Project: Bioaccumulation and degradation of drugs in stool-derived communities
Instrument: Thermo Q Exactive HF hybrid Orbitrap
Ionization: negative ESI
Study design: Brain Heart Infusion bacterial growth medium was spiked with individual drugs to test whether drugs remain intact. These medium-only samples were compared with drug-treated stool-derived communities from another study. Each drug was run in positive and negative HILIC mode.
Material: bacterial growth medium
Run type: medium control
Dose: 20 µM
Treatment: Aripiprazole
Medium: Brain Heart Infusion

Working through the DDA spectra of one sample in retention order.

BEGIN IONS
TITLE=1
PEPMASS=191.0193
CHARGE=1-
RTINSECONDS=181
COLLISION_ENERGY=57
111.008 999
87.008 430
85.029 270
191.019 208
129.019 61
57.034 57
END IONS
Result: Putatively Citric acid (C6H8O7, [M-H]-): C(=O)(O)C(O)(CC(=O)O)CC(=O)O. (Organic acids and derivatives > Carboxylic acids and derivatives).
Peak assignments: 191.019: C6H7O7- (precursor); 129.019: C5H5O4- (CH2O3 lost); 111.008: C5H3O3- (CH4O4 lost); 87.008: C3H3O3- (C3H4O4 lost); 85.029: C4H5O2- (C2H2O5 lost); 57.034: C3H5O- (C3H2O6 lost)

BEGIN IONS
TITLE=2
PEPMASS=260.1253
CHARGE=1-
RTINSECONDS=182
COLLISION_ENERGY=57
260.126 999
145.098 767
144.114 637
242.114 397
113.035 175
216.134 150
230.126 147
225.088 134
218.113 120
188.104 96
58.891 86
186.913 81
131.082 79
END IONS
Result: C10H18N3O5-; most likely C10H19N3O5 as [M-H]-. No structure assigned. Class: Carboxylic acids and derivatives. Confidence 0.97.
Possible structures for C10H19N3O5 [M-H]- (probability): Alpha-Aspartyl-lysine, NCCCCC(NC(=O)C(N)CC(=O)O)C(=O)O (30%); H-Lys-Asp-OH, NCCCCC(N)C(=O)NC(CC(=O)O)C(=O)O (6%); NC(CCCCNC(=O)C(N)CC(=O)O)C(=O)O (5%); none of these (59%)
Peak assignments: 260.126: C10H18N3O5- (precursor); 242.114: C10H16N3O4- (H2O lost); 225.088: C10H13N2O4- (H2O + NH3 lost); 218.113: C8H16N3O4- (C2H2O lost); 216.134: C9H18N3O3- (CO2 lost); 188.104: C7H14N3O3- (C3H4O2 lost); 145.098: C6H13N2O2- (C4H5NO3 lost); 144.114: C6H14N3O- (C4H4O4 lost); 131.082: C5H11N2O2- (C5H7NO3 lost); 113.035: C4H5N2O2- (C6H13NO3 lost)

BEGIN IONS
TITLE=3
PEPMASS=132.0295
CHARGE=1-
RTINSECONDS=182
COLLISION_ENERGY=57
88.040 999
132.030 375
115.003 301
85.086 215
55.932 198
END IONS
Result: Composition C4H6NO4-; not identified further. Class: Carboxylic acids and derivatives. May be an in-source fragment. Confidence 0.97.
Peak assignments: 132.030: C4H6NO4- (precursor); 115.003: C4H3O4- (NH3 lost); 88.040: C3H6NO2- (CO2 lost)

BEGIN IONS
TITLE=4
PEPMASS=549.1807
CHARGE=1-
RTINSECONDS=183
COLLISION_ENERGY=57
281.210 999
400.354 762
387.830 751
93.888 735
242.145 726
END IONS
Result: No confident match or formula.

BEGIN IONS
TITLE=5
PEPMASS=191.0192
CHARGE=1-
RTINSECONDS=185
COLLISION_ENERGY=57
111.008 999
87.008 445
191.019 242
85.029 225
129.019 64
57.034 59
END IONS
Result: [M-H]-, C6H8O7, O=C(O)CC(O)(CC(=O)O)C(=O)O, Citric acid [level 2]. Compound class: Organic acids and derivatives / Carboxylic acids and derivatives.
Peak assignments: 191.019: C6H7O7- (precursor); 129.019: C5H5O4- (CH2O3 lost); 111.008: C5H3O3- (CH4O4 lost); 87.008: C3H3O3- (C3H4O4 lost); 85.029: C4H5O2- (C2H2O5 lost); 57.034: C3H5O- (C3H2O6 lost)

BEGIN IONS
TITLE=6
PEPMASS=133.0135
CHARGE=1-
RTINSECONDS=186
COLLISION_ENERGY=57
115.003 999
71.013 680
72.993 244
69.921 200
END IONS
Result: Composition C4H5O5-; not identified further. Confidence 1.00.
Peak assignments: 115.003: C4H3O4- (H2O lost); 72.993: C2HO3- (C2H4O2 lost); 71.013: C3H3O2- (CH2O3 lost)

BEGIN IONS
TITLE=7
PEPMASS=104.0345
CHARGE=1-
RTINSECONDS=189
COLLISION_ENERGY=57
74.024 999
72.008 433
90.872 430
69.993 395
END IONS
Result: Composition C3H6NO3-; not identified further. Confidence 1.00.
Peak assignments: 74.024: C2H4NO2- (CH2O lost); 72.008: C2H2NO2- (CH4O lost); 69.993: C2NO2- (CH6O lost)

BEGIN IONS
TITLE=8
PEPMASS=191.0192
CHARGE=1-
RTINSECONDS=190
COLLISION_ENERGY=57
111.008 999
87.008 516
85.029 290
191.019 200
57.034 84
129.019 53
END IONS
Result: Neutral formula C6H8O7 ([M-H]-); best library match Citric acid, SMILES O=C(O)CC(O)(CC(=O)O)C(=O)O. Belongs to Carboxylic acids and derivatives.
Peak assignments: 191.019: C6H7O7- (precursor); 129.019: C5H5O4- (CH2O3 lost); 111.008: C5H3O3- (CH4O4 lost); 87.008: C3H3O3- (C3H4O4 lost); 85.029: C4H5O2- (C2H2O5 lost); 57.034: C3H5O- (C3H2O6 lost)
